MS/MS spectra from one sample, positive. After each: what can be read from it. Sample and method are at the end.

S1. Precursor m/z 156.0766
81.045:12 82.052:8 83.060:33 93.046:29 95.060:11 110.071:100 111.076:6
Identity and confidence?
histidine, C6H9N3O2, [M+H]+, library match (level 2). SMILES NC(Cc1cnc[nH]1)C(=O)O. Retention 13 s.
Annotated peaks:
  81.045: C4H5N2+ (*Cc1cnc[nH]1)
  83.060: C4H7N2+ (*Cc1cnc[nH]1)
  93.046: C5H5N2+ (loss of CH5NO2)
  95.060: C5H7N2+ (loss of CH3NO2)
  110.071: C5H8N3+ histidine immonium

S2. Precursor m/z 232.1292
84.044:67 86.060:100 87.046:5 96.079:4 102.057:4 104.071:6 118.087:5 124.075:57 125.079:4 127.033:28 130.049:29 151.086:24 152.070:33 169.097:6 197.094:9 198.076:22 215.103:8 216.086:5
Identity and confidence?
C9H18N3O4+; most likely C9H17N3O4 as [M+H]+. No structure assigned. Confidence 0.88. Retention 20 s.
Annotated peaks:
  84.044: C4H6NO+
  86.060: C4H8NO+
  104.071: C4H10NO2+
  124.075: C7H10NO+
  130.049: C5H8NO3+
  151.086: C8H11N2O+ (loss of CH7NO3)
  152.070: C8H10NO2+ (loss of CH8N2O2)
  169.097: C8H13N2O2+ (loss of CH5NO2)
  215.103: C9H15N2O4+ (loss of NH3)

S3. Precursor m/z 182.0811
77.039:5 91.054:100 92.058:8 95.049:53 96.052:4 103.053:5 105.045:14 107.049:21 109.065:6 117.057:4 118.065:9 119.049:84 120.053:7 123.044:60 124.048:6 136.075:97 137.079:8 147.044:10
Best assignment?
[M+H]+ of Tyrosine (C9H11NO3); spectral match. NC(Cc1ccc(O)cc1)C(=O)O. Retention 22 s.
Annotated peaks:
  77.039: C6H5+ phenyl
  91.054: C7H7+ benzyl/tropylium
  95.049: C6H7O+ (*c1ccc(O)cc1)
  103.053: C8H7+ (loss of CH5NO3)
  107.049: C7H7O+ hydroxybenzyl
  109.065: C7H9O+ (*Cc1ccc(O)cc1)
  118.065: C8H8N+ (loss of CH2O2 + H2O)
  119.049: C8H7O+ (loss of CH5NO2)
  123.044: C7H7O2+ (loss of C2H5NO)
  136.075: C8H10NO+ tyrosine immonium
  147.044: C9H7O2+ (loss of H2O + NH3)

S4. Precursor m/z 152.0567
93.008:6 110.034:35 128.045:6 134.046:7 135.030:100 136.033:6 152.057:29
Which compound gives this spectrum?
The ion is C5H6N5O+. Likely class: Imidazopyrimidines. Confidence 1.00. Retention 25 s.
Annotated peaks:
  93.008: C4HN2O+ (loss of CH5N3)
  110.034: C4H4N3O+ (loss of CH2N2)
  134.046: C5H4N5+ (loss of H2O)
  135.030: C5H3N4O+ (loss of NH3)
  152.057: precursor

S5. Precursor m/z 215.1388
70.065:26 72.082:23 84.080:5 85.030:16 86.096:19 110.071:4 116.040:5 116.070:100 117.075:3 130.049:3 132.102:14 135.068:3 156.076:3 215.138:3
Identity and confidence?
[M+H]+ of C10H18N2O3. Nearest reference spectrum Valylproline, CC(C)C(N)C(=O)N1CCCC1C(=O)O; the fit is partial, so an isomer is as likely. Class: Carboxylic acids and derivatives. Retention 26 s.
Annotated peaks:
  70.065: C4H8N+
  72.082: C4H10N+
  84.080: C5H10N+
  86.096: C5H12N+
  116.070: C5H10NO2+ (loss of C5H9NO)
  215.138: precursor

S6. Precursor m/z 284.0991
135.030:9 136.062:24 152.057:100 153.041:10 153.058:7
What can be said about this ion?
C10H14N5O5+; most likely C10H13N5O5 as [M+H]+. No structure assigned. Likely class: Purine nucleosides. Confidence 0.97. Retention 27 s.
Annotated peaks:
  135.030: C5H3N4O+
  136.062: C5H6N5+
  152.057: C5H6N5O+
  153.041: C5H5N4O2+
Candidates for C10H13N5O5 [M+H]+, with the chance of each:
  Guanosine, Nc1nc2c(ncn2C2OC(CO)C(O)C2O)c(=O)[nH]1 42%
  something else 58%

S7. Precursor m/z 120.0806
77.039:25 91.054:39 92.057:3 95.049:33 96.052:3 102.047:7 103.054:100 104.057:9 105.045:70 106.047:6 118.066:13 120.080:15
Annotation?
The ion is C8H10N+. Confidence 1.00. Retention 28 s.
Annotated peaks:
  77.039: C6H5+ (loss of C2H5N)
  91.054: C7H7+ (loss of CH3N)
  103.054: C8H7+ (loss of NH3)
  120.080: precursor

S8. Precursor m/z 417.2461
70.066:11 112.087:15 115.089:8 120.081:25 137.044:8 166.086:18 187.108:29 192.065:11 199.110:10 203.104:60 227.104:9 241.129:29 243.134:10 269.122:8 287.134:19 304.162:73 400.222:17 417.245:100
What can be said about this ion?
C17H33N6O6+; most likely C17H32N6O6 as [M+H]+. No structure assigned. Confidence 0.92. Retention 32 s.
Annotated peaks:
  112.087: C5H10N3+
  120.081: C8H10N+
  137.044: C4H9O5+
  166.086: C9H12NO2+
  187.108: C8H15N2O3+
  192.065: C10H10NO3+
  199.110: C12H13N3+•
  203.104: C9H11N6+
  241.129: C10H17N4O3+
  243.134: C11H19N2O4+
  269.122: C6H17N6O6+
  287.134: C11H19N4O5+
  304.162: C11H22N5O5+
  417.245: precursor

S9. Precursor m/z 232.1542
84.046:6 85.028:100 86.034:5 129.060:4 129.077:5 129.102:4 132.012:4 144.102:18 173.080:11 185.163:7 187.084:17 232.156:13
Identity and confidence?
acylcarnitine; CAR 4:0; C11H21NO4; [M+H]+. Retention 33 s.
Annotated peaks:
  85.028: C4H5O2+
  144.102: C7H14NO2+ (loss of C4H8O2)
  173.080: C8H13O4+ (loss of C3H9N)
  232.156: precursor

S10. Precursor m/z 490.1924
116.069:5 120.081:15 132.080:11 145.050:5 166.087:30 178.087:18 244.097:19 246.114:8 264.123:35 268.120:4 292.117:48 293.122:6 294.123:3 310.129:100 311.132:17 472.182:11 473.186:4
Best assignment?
C21H32NO12+; most likely C21H31NO12 as [M+H]+. No structure assigned. Confidence 0.99. Retention 34 s.
Annotated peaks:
  120.081: C8H10N+
  132.080: C9H10N+
  145.050: C6H9O4+
  166.087: C9H12NO2+
  178.087: C10H12NO2+
  244.097: C14H14NO3+
  264.123: C14H18NO4+
  292.117: C15H18NO5+
  310.129: C15H20NO6+
  472.182: C21H30NO11+ (loss of H2O)
Candidates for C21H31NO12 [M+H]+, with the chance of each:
  O=C(O)C(Cc1ccccc1)NCC1(O)OCC(O)C(OC2OC(CO)C(O)C(O)C2O)C1O 24%
  O=C(O)C(Cc1ccccc1)NCC1(O)OC(CO)C(OC2OC(CO)C(O)C(O)C2O)C1O (in silico) 6%
  something else 70%

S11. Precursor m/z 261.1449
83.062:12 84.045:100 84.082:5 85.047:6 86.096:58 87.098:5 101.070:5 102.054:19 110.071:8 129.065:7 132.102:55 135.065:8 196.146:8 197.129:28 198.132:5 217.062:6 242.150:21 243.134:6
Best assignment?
C11H21N2O5+; most likely C11H20N2O5 as [M+H]+. No structure assigned. Confidence 0.96. Retention 39 s.
Annotated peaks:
  84.045: C4H6NO+
  84.082: C5H10N+
  86.096: C5H12N+
  101.070: C4H9N2O+
  102.054: C4H8NO2+
  129.065: C5H9N2O2+
  132.102: C6H14NO2+
  135.065: C5H11O4+
  197.129: C10H17N2O2+ (loss of CH2O2 + H2O)
  243.134: C11H19N2O4+ (loss of H2O)
Candidates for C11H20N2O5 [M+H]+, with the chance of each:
  glutamylisoleucine, CCC(C)C(NC(=O)C(N)CCC(=O)O)C(=O)O 43%
  Glu-Leu, CC(C)CC(NC(=O)C(N)CCC(=O)O)C(=O)O 3%
  gamma-Glu-Ile, CCC(C)C(NC(=O)CCC(N)C(=O)O)C(=O)O 3%
  something else 51%

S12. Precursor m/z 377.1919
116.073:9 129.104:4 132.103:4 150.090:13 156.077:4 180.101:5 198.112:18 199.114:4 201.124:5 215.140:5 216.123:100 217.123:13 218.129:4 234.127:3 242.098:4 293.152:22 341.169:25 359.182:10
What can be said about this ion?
C16H29N2O8+; most likely C16H28N2O8 as [M+H]+. No structure assigned. Confidence 0.98. Retention 40 s.
Annotated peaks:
  132.103: C6H14NO2+
  180.101: C10H14NO2+
  198.112: C10H16NO3+
  201.124: C9H17N2O3+
  216.123: C10H18NO4+
  217.123: C14H17O2+
  341.169: C16H25N2O6+ (loss of 2 H2O)
  359.182: C16H27N2O7+ (loss of H2O)
Candidates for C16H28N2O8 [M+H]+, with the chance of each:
  CC(C)C(NCC(=O)C(O)C(O)C(O)CO)C(=O)N1CCCC1C(=O)O (in silico) 14%
  something else 86%

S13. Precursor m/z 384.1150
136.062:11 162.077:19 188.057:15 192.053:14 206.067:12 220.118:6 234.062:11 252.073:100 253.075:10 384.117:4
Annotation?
[M+H]+, C14H17N5O8, O=C(O)CC(Nc1ncnc2c1ncn2C1OC(CO)C(O)C1O)C(=O)O, S-N6-succinyladenosine [level 2]. Compound class: Nucleosides, nucleotides, and analogues > Purine nucleosides. Retention 41 s.
Annotated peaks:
  136.062: C5H6N5+ protonated adenine
  162.077: C7H8N5+
  188.057: C8H6N5O+
  192.053: C9H8N2O3+•
  206.067: C8H8N5O2+
  252.073: C9H10N5O4+ (*n1cnc2c(NC(CC(=O)O)C(=O)O)ncnc21)
  384.117: precursor

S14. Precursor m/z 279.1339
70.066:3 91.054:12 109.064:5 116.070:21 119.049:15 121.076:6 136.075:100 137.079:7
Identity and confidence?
Formula C14H18N2O4, ion [M+H]+. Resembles tyrosyl-proline (NC(Cc1ccc(O)cc1)C(=O)N1CCCC1C(=O)O) but not peak for peak; possibly an isomer. Retention 44 s.
Annotated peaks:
  70.066: C4H8N+
  91.054: C7H7+
  116.070: C5H10NO2+
  119.049: C8H7O+
  136.075: C8H10NO+

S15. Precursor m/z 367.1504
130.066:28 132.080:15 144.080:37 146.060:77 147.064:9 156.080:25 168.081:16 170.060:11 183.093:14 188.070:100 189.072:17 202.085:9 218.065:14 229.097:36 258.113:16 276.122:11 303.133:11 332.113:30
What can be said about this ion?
C17H22N2O7, [M+H]+: 1-beta-D-Glucopyranosyl-L-tryptophan or an isomer (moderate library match). NC(Cc1cn(C2OC(CO)C(O)C(O)C2O)c2ccccc12)C(=O)O. Retention 46 s.
Annotated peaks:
  130.066: C9H8N+
  132.080: C9H10N+
  144.080: C10H10N+
  146.060: C9H8NO+
  156.080: C11H10N+
  168.081: C12H10N+
  170.060: C11H8NO+
  188.070: C11H10NO2+
  202.085: C12H12NO2+
  218.065: C8H12NO6+
  229.097: C13H13N2O2+
  258.113: C15H16NO3+
  276.122: C15H18NO4+ (loss of C2H5NO3)
  303.133: C16H19N2O4+ (loss of CH2O2 + H2O)
  332.113: C17H18NO6+ (loss of H2O + NH3)

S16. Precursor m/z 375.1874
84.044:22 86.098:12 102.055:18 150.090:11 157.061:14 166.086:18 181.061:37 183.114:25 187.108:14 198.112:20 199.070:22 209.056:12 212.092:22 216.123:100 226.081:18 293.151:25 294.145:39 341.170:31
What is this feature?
C15H27N4O7+; most likely C15H26N4O7 as [M+H]+. No structure assigned. Confidence 0.98. Retention 47 s.
Annotated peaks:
  84.044: C4H6NO+
  102.055: C4H8NO2+
  150.090: C7H10N4+•
  157.061: C6H9N2O3+
  166.086: C9H12NO2+
  181.061: C8H9N2O3+
  183.114: C9H15N2O2+
  187.108: C8H15N2O3+
  198.112: C10H16NO3+
  199.070: C8H11N2O4+
  212.092: C10H14NO4+
  216.123: C10H18NO4+
  226.081: C9H12N3O4+
  294.145: C14H20N3O4+ (loss of CH7NO3)
Candidates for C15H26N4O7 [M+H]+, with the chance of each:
  Glu-Asn-Leu, CC(C)CC(NC(=O)C(CC(N)=O)NC(=O)C(N)CCC(=O)O)C(=O)O 10%
  Glu-Asn-Ile, CCC(C)C(NC(=O)C(CC(N)=O)NC(=O)C(N)CCC(=O)O)C(=O)O 5%
  something else 85%

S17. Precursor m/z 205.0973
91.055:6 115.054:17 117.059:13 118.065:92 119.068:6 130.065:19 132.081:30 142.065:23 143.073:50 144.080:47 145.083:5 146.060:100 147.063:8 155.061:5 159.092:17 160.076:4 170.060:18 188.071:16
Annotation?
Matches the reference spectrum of Tryptophan. Formula C11H12N2O2, ion [M+H]+, structure NC(Cc1c[nH]c2ccccc12)C(=O)O. Retention 49 s.
Annotated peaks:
  91.055: C7H7+
  115.054: C9H7+ (loss of C2H6N2O2)
  118.065: C8H8N+ (*c1c[nH]c2ccccc12)
  130.065: C9H8N+ indolylmethyl (quinolinium)
  132.081: C9H10N+ (*Cc1c[nH]c2ccccc12)
  142.065: C10H8N+ (loss of CH5NO2)
  143.073: C10H9N+•
  144.080: C10H10N+ (loss of CH3NO2)
  146.060: C9H8NO+ (loss of C2H5NO)
  159.092: C10H11N2+ tryptophan immonium
  170.060: C11H8NO+ (loss of H2O + NH3)
  188.071: C11H10NO2+ (loss of NH3)

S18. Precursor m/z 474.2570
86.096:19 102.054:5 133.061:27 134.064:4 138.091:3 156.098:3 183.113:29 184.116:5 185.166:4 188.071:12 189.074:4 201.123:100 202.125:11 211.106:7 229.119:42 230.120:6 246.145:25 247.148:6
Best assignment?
The ion is C20H36N5O8+. Confidence 0.99. Retention 51 s.
Annotated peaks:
  86.096: C5H12N+
  133.061: C4H9N2O3+
  183.113: C9H15N2O2+
  185.166: C10H21N2O+
  188.071: C11H10NO2+
  201.123: C9H17N2O3+
  229.119: C10H17N2O4+
  246.145: C10H20N3O4+

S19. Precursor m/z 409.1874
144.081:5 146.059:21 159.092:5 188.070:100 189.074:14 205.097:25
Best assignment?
The ion is C22H25N4O4+. Likely class: Indoles and derivatives. Confidence 0.99. Retention 51 s.
Annotated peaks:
  144.081: C10H10N+
  146.059: C9H8NO+
  159.092: C10H11N2+
  188.070: C11H10NO2+
  205.097: C11H13N2O2+
Candidates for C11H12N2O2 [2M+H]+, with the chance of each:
  Tryptophan, NC(Cc1c[nH]c2ccccc12)C(=O)O 30%
  something else 70%

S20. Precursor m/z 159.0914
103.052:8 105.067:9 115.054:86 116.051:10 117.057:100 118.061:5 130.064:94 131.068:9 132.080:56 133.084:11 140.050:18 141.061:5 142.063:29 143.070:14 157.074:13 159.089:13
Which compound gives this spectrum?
C10H11N2+; most likely C10H10N2 as [M+H]+. No structure assigned. Confidence 0.94. Retention 52 s.
Annotated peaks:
  115.054: C9H7+ (loss of CH4N2)
  117.057: C8H7N+•
  130.064: C9H8N+ (loss of CH3N)
  132.080: C9H10N+ (loss of HCN)
Candidates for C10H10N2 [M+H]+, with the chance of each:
  1,2,3,4-tetrahydropyrrolo[2,3-b]indole, c1ccc2c3c([nH]c2c1)NCC3 39%
  3-(aziridin-2-yl)-1H-indole, c1ccc2c(C3CN3)c[nH]c2c1 10%
  2-(1H-indol-3-yl)ethanimine, N=CCc1c[nH]c2ccccc12 6%
  something else 45%

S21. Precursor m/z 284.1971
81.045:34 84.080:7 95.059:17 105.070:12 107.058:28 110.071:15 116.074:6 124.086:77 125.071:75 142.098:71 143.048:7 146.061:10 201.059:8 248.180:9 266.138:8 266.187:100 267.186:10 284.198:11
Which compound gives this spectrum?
C14H26N3O3+; most likely C14H25N3O3 as [M+H]+. No structure assigned. Confidence 0.97. Retention 56 s.
Annotated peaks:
  81.045: C4H5N2+
  84.080: C5H10N+
  95.059: C5H7N2+
  105.070: C8H9+
  110.071: C5H8N3+
  124.086: C6H10N3+
  125.071: C6H9N2O+
  142.098: C6H12N3O+
  143.048: C10H7O+
  146.061: C9H8NO+
  266.187: C14H24N3O2+ (loss of H2O)
  284.198: precursor
Candidates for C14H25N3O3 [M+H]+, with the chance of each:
  CCCCCC(O)CC(=O)NC(CO)Cc1cnc[nH]1 (in silico) 7%
  CCC(O)CCCCC(=O)NC(CO)Cc1cnc[nH]1 (in silico) 3%
  O=C(CCCCCCCO)NC(CO)Cc1cnc[nH]1 (in silico) 3%
  something else 87%

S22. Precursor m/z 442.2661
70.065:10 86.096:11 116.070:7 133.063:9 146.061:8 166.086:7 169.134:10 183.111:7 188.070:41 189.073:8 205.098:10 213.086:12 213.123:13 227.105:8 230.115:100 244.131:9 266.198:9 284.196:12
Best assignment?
C20H36N5O6+; most likely C20H35N5O6 as [M+H]+. No structure assigned. Confidence 0.93. Retention 58 s.
Annotated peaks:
  70.065: C4H8N+
  86.096: C5H12N+
  116.070: C5H10NO2+
  146.061: C9H8NO+
  166.086: C9H12NO2+
  169.134: C9H17N2O+
  188.070: C11H10NO2+
  205.098: C11H13N2O2+
  213.086: C9H13N2O4+
  213.123: C10H17N2O3+
  266.198: C13H24N5O+
  284.196: C14H26N3O3+

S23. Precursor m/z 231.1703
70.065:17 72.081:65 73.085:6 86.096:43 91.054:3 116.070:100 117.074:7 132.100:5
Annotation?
C11H23N2O3+; most likely C11H22N2O3 as [M+H]+. No structure assigned. Likely class: Carboxylic acids and derivatives. Confidence 0.99. Retention 72 s.
Annotated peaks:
  70.065: C4H8N+
  72.081: C4H10N+
  86.096: C5H12N+
  116.070: C5H10NO2+

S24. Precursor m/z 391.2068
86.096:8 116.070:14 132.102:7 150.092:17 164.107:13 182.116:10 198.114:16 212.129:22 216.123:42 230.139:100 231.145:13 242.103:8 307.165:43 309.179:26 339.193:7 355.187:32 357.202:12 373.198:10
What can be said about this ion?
C17H31N2O8+; most likely C17H30N2O8 as [M+H]+. No structure assigned. Likely class: Carboxylic acids and derivatives. Confidence 0.96. Retention 78 s.
Annotated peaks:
  86.096: C5H12N+
  116.070: C5H10NO2+
  132.102: C6H14NO2+
  150.092: C9H12NO+
  164.107: C10H14NO+
  182.116: C10H16NO2+
  198.114: C10H16NO3+
  212.129: C11H18NO3+
  216.123: C10H18NO4+
  230.139: C11H20NO4+
  242.103: C11H16NO5+
  307.165: C16H23N2O4+ (loss of CH8O4)
  309.179: C16H25N2O4+ (loss of CH6O4)
  355.187: C17H27N2O6+ (loss of 2 H2O)
  373.198: C17H29N2O7+ (loss of H2O)
Candidates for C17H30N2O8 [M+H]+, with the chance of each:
  CC(C)CC(NCC(=O)C(O)C(O)C(O)CO)C(=O)N1CCCC1C(=O)O (in silico) 12%
  CCC(C)C(NCC(=O)C(O)C(O)C(O)CO)C(=O)N1CCCC1C(=O)O (in silico) 4%
  something else 84%

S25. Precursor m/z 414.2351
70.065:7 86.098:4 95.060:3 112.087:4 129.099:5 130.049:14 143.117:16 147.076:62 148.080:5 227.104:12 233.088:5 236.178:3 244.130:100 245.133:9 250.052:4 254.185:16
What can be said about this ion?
C18H32N5O6+; most likely C18H31N5O6 as [M+H]+. No structure assigned. Confidence 0.96. Retention 79 s.
Annotated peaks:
  70.065: C4H8N+
  130.049: C5H8NO3+
  143.117: C7H15N2O+
  147.076: C5H11N2O3+
  227.104: C13H13N3O+•
  233.088: C7H13N4O5+
  254.185: C13H24N3O2+
Candidates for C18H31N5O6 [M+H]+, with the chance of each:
  CC(C)CC(NC(=O)CN)C(=O)N1CCCC1C(=O)NC(CCC(N)=O)C(=O)O (in silico) 6%
  CCC(C)C(NC(=O)CN)C(=O)N1CCCC1C(=O)NC(CCC(N)=O)C(=O)O (in silico) 5%
  something else 89%

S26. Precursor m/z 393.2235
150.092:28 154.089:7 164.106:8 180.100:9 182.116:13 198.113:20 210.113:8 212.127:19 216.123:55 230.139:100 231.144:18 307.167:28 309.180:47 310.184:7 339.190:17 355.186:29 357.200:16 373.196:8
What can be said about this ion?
C17H33N2O8+; most likely C17H32N2O8 as [M+H]+. No structure assigned. Likely class: Carboxylic acids and derivatives. Confidence 0.96. Retention 83 s.
Annotated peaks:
  150.092: C9H12NO+
  164.106: C10H14NO+
  182.116: C10H16NO2+
  198.113: C10H16NO3+
  210.113: C11H16NO3+
  212.127: C11H18NO3+
  216.123: C10H18NO4+
  230.139: C11H20NO4+
  307.167: C16H23N2O4+ (loss of CH10O4)
  309.180: C16H25N2O4+ (loss of CH8O4)
  339.190: C17H27N2O5+ (loss of 3 H2O)
  357.200: C17H29N2O6+ (loss of 2 H2O)

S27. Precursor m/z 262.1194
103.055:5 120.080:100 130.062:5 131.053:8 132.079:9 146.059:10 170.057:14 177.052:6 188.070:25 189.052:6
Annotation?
C13H16N3O3+; most likely C13H15N3O3 as [M+H]+. No structure assigned. Confidence 0.95. Retention 100 s.
Annotated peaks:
  103.055: C8H7+
  120.080: C8H10N+
  146.059: C9H8NO+
  188.070: C11H10NO2+ (loss of C2H6N2O)
Candidates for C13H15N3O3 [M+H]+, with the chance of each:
  Glycyl-tryptophan, NCC(=O)NC(Cc1c[nH]c2ccccc12)C(=O)O 36%
  something else 64%

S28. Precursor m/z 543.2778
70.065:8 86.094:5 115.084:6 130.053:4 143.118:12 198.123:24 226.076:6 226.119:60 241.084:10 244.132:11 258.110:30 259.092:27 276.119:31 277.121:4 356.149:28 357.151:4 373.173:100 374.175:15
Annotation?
C23H39N6O9+; most likely C23H38N6O9 as [M+H]+. No structure assigned. Confidence 0.99. Retention 106 s.
Annotated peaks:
  70.065: C4H8N+
  143.118: C7H15N2O+
  198.123: C9H16N3O2+
  241.084: C11H9N6O+
  276.119: C10H18N3O6+
  356.149: C20H22NO5+
  373.173: C15H25N4O7+
Candidates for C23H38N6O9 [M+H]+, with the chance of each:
  CCC(C)C(NC(=O)CN)C(=O)N1CCCC1C(=O)NC(CCC(N)=O)C(=O)NC(CCC(=O)O)C(=O)O (in silico) 12%
  CC(C)CC(NC(=O)CN)C(=O)N1CCCC1C(=O)NC(CCC(N)=O)C(=O)NC(CCC(=O)O)C(=O)O (in silico) 9%
  something else 79%

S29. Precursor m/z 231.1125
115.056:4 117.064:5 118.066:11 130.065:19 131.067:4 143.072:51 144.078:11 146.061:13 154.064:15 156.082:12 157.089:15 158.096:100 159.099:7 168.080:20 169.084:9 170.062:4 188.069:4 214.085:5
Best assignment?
Putatively Tetrahydroharman-3-carboxylic acid (C13H14N2O2, [M+H]+): CC1NC(C(=O)O)Cc2c1[nH]c1ccccc21. Retention 106 s.
Annotated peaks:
  118.066: C8H8N+
  130.065: C9H8N+ indolylmethyl (quinolinium)
  143.072: C10H9N+•
  154.064: C11H8N+ (loss of C2H7NO2)
  157.089: C11H11N+•
  158.096: C11H12N+ (loss of C2H3NO2)
  168.080: C12H10N+ (loss of CH5NO2)
  214.085: C13H12NO2+ (loss of NH3)

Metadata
Source given for the study: food metagenome
Instrument: maXis
Preparation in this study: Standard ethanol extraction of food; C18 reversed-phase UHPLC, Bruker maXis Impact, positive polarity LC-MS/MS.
This injection: extract: ethanol; method: C18 RP-UHPLC, maXis Impact, positive LC-MS/MS; material: Mushrooms_stuffed
Title: GFOP - Food - Plate13 complex
Keywords: Global FoodOmics, GFOP, food, complex foods, metabolome, microbiome
